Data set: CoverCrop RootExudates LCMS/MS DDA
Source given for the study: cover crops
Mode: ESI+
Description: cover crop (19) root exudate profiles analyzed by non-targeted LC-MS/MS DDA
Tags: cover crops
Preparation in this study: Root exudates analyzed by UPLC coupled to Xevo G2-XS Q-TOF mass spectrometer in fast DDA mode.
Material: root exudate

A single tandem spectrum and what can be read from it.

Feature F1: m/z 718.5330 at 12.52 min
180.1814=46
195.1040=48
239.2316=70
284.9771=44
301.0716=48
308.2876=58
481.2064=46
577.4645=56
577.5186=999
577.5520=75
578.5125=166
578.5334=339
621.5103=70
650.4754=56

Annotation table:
F1 (718.5330): Lipid PE 34:1 (C39H76NO8P, [M+H]+); chains and positions are not fixed.
